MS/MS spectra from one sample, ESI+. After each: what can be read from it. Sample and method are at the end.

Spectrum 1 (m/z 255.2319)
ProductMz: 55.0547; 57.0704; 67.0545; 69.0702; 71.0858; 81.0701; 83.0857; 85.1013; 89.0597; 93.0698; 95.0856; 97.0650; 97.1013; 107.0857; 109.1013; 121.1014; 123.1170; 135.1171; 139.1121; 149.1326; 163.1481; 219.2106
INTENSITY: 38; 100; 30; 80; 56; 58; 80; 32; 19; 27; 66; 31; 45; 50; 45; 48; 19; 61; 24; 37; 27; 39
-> Composition C16H31O2+; not identified further. Class: Fatty Acyls. Elutes at 319 s.
Fragment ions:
  55.0547: C4H7+
  57.0704: C4H9+
  67.0545: C5H7+
  69.0702: C5H9+
  71.0858: C5H11+
  81.0701: C6H9+
  83.0857: C6H11+
  85.1013: C6H13+
  93.0698: C7H9+
  95.0856: C7H11+
  97.0650: C6H9O+
  97.1013: C7H13+
  107.0857: C8H11+
  109.1013: C8H13+
  121.1014: C9H13+
  123.1170: C9H15+
  135.1171: C10H15+
  139.1121: C9H15O+
  219.2106: C16H27+ (loss of 2 H2O)

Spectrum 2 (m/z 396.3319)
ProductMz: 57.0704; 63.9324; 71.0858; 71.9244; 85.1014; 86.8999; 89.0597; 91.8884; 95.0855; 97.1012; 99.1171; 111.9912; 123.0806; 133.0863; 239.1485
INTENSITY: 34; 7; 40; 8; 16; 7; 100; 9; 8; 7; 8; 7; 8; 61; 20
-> C20H46NO6+; most likely C20H42O6 as [M+NH4]+. No structure assigned. Class: Organooxygen compounds. Elutes at 324 s.
Structure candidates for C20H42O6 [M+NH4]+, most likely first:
  2-[2-[2-[2-(2-decoxyethoxy)ethoxy]ethoxy]ethoxy]ethanol, CCCCCCCCCCOCCOCCOCCOCCOCCO, p=52%
  CCCCC(C)CCCCOCCOCCOCCOCCOCCO, p=6%
  CCCCCCC(C)CCOCCOCCOCCOCCOCCO, p=5%
  CC(C)CCCCCCCOCCOCCOCCOCCOCCO, p=4%
  CCCCCC(C)CCCOCCOCCOCCOCCOCCO, p=4%
  not listed, p=29%
Fragment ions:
  57.0704: C4H9+
  71.0858: C5H11+
  85.1014: C6H13+
  89.0597: C4H9O2+
  95.0855: C7H11+
  97.1012: C7H13+
  99.1171: C7H15+
  123.0806: C8H11O+
  133.0863: C6H13O3+
  239.1485: C10H23O6+

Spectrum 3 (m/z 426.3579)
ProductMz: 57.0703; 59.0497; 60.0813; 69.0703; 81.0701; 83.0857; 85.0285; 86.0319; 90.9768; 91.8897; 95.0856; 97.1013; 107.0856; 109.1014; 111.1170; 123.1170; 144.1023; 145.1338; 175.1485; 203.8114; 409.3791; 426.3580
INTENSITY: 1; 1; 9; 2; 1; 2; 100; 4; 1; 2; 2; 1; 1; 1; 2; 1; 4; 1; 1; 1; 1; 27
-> Composition C25H48NO4+; not identified further. Class: Fatty Acyls. Elutes at 325 s.
Fragment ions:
  60.0813: C3H10N+
  85.0285: C4H5O2+
  426.3580: C25H48NO4+ precursor

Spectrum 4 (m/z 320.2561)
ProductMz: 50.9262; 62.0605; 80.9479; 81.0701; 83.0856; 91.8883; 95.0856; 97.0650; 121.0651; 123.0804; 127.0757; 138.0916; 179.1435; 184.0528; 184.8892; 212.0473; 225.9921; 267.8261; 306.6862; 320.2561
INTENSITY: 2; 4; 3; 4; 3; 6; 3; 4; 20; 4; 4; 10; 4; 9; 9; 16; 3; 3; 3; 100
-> Composition C18H35NNaO2+; not identified further. This ion alone may not settle the call. Elutes at 334 s.
Fragment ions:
  62.0605: C2H8NO+
  81.0701: C6H9+
  83.0856: C6H11+
  95.0856: C7H11+
  97.0650: C6H9O+
  121.0651: C8H9O+
  123.0804: C8H11O+
  127.0757: C7H11O2+
  138.0916: C8H12NO+
  179.1435: C12H19O+
  320.2561: C18H35NNaO2+ precursor

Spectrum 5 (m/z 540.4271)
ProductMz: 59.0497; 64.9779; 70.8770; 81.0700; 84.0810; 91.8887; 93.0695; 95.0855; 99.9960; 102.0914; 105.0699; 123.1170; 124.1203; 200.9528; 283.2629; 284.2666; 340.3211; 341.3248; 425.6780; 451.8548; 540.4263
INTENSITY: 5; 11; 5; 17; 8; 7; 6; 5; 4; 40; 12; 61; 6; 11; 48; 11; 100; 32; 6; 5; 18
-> C31H58NO6+; most likely C31H57NO6 as [M+H]+. No structure assigned. Class: Fatty Acyls. Elutes at 340 s.
Structure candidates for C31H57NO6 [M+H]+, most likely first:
  CCCCCCCCCCCCCCCC(=O)OCCN1C(C)(C)CC(OC(=O)CCC(=O)O)CC1(C)C (in silico), p=23%
  not listed, p=77%
Fragment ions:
  59.0497: C3H7O+
  81.0700: C6H9+
  84.0810: C5H10N+
  93.0695: C7H9+
  95.0855: C7H11+
  102.0914: C5H12NO+
  105.0699: C8H9+
  123.1170: C9H15+
  283.2629: C18H35O2+
  340.3211: C21H42NO2+
  540.4263: C31H58NO6+ precursor

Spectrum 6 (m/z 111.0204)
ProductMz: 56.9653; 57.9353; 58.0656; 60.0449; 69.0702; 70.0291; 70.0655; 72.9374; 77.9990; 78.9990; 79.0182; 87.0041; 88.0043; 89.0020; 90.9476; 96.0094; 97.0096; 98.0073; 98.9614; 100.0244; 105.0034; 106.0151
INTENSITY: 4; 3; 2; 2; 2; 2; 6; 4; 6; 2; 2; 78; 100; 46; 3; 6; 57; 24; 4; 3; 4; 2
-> No annotation. Elutes at 341 s.

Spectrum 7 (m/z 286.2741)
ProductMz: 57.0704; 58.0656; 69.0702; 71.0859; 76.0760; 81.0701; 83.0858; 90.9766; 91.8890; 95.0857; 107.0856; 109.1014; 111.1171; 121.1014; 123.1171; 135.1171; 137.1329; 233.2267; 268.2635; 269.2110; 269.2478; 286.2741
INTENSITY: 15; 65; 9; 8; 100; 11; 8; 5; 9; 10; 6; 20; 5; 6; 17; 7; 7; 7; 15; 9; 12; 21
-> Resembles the [M+H]+ spectrum of Lauric isopropanolamide (CCCCCCCCCCCC(=O)NCC(C)O, m/z 258.2428); the precursor differs by +C2H4. So [M+H]+ of C17H35NO2. The link is tentative. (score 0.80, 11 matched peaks). Elutes at 343 s.
Fragment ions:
  57.0704: C4H9+
  58.0656: C3H8N+
  69.0702: C5H9+
  71.0859: C5H11+
  76.0760: C3H10NO+
  81.0701: C6H9+
  83.0858: C6H11+
  95.0857: C7H11+
  109.1014: C8H13+
  111.1171: C8H15+
  123.1171: C9H15+
  137.1329: C10H17+
  268.2635: C17H34NO+ (loss of H2O)
  269.2478: C17H33O2+ (loss of NH3)
  286.2741: C17H36NO2+ precursor

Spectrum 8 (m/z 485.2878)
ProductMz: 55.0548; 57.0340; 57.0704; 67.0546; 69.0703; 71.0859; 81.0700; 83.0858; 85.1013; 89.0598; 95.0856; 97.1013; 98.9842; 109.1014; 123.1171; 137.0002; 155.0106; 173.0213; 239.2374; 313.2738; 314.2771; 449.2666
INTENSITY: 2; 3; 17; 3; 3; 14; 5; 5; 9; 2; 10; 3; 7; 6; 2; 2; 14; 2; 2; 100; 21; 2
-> Level 3: C22H45O9P | [M+H]+ | LPG 16:0 or isomer. Compound class: lysophosphatidylglycerol. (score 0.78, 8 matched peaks). Elutes at 344 s.
Fragment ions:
  109.1014: C8H13+
  155.0106: C3H8O5P+
  173.0213: C3H10O6P+
  239.2374: C16H31O+
  313.2738: C19H37O3+
  449.2666: C22H42O7P+ (loss of 2 H2O)

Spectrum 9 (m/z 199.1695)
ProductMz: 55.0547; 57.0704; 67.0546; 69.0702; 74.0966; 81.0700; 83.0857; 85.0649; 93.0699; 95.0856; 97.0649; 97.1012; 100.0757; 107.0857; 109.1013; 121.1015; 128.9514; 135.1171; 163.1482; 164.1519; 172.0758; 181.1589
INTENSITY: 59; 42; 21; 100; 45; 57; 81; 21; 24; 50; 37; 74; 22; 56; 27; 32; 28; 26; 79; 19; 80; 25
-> Composition C12H23O2+; not identified further. Elutes at 355 s.
Structure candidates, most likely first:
  5-Dodecanolide, CCCCCCCC1CCCC(=O)O1 as [M+H]+, p=30%
  3-hydroxylauric acid, CCCCCCCCCC(O)CC(=O)O as [M+H-H2O]+, p=3%
  not listed, p=67%
Fragment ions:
  55.0547: C4H7+
  57.0704: C4H9+
  67.0546: C5H7+
  69.0702: C5H9+
  81.0700: C6H9+
  83.0857: C6H11+
  85.0649: C5H9O+
  93.0699: C7H9+
  95.0856: C7H11+
  97.0649: C6H9O+
  97.1012: C7H13+
  107.0857: C8H11+ (loss of C4H12O2)
  109.1013: C8H13+ (loss of C4H10O2)
  121.1015: C9H13+ (loss of C3H10O2)
  135.1171: C10H15+ (loss of C2H8O2)
  163.1482: C12H19+ (loss of 2 H2O)
  181.1589: C12H21O+ (loss of H2O)

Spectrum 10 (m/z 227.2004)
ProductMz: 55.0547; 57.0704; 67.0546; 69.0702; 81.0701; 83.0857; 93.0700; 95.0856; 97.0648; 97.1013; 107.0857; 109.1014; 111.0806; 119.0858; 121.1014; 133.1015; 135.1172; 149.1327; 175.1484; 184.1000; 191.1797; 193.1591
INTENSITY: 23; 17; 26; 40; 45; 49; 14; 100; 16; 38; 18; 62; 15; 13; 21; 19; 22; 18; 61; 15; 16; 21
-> C14H27O2+; most likely C14H26O2 as [M+H]+. No structure assigned. Elutes at 356 s.
Fragment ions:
  55.0547: C4H7+
  57.0704: C4H9+
  67.0546: C5H7+
  69.0702: C5H9+
  81.0701: C6H9+
  83.0857: C6H11+
  93.0700: C7H9+
  95.0856: C7H11+
  97.0648: C6H9O+
  97.1013: C7H13+
  107.0857: C8H11+
  109.1014: C8H13+
  111.0806: C7H11O+
  119.0858: C9H11+
  121.1014: C9H13+
  149.1327: C11H17+ (loss of C3H10O2)
  175.1484: C13H19+ (loss of CH8O2)
  191.1797: C14H23+ (loss of 2 H2O)
  193.1591: C13H21O+ (loss of CH6O)

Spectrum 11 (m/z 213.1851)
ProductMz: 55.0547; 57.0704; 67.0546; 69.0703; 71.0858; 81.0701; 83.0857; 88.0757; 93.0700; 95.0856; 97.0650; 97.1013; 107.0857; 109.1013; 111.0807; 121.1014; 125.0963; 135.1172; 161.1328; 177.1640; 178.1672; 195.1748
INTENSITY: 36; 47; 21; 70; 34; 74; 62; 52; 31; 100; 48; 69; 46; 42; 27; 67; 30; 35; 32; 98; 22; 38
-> Composition C13H25O2+; not identified further. Elutes at 356 s.
Structure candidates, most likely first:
  13-Hydroxytridecanoic acid, O=C(O)CCCCCCCCCCCCO as [M+H-H2O]+, p=4%
  delta-Tridecalactone, CCCCCCCCC1CCCC(=O)O1 as [M+H]+, p=4%
  8-hydroxytridecanoic acid, CCCCCC(O)CCCCCCC(=O)O as [M+H-H2O]+, p=3%
  not listed, p=89%
Fragment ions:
  55.0547: C4H7+
  57.0704: C4H9+
  67.0546: C5H7+
  69.0703: C5H9+
  71.0858: C5H11+
  81.0701: C6H9+
  83.0857: C6H11+
  93.0700: C7H9+
  95.0856: C7H11+
  97.0650: C6H9O+
  97.1013: C7H13+
  107.0857: C8H11+
  109.1013: C8H13+
  111.0807: C7H11O+
  125.0963: C8H13O+ (loss of C5H12O)
  135.1172: C10H15+ (loss of C3H10O2)
  161.1328: C12H17+ (loss of CH8O2)
  177.1640: C13H21+ (loss of 2 H2O)
  195.1748: C13H23O+ (loss of H2O)

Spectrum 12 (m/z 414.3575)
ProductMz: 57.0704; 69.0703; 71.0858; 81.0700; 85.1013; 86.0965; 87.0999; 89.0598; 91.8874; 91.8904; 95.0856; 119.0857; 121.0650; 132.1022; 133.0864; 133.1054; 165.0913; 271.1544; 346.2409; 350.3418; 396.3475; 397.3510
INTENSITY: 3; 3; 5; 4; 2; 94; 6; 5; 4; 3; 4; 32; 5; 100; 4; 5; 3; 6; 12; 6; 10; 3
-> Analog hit: 3-hydroxyhexadecanoyl leucine | CCCCCCCCCCCCCC(O)CC(=O)NC(CC(C)C)C(=O)O | [M+H]+ | delta +28.0313 | +C2H4. Likely C24H47NO4, observed as [M+H]+. The scaffold is a hypothesis. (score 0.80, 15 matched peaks). Elutes at 360 s.
Fragment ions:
  57.0704: C4H9+
  69.0703: C5H9+
  71.0858: C5H11+
  81.0700: C6H9+
  85.1013: C6H13+
  86.0965: C5H12N+
  95.0856: C7H11+
  132.1022: C6H14NO2+
  350.3418: C23H44NO+ (loss of CH2O2 + H2O)
  396.3475: C24H46NO3+ (loss of H2O)
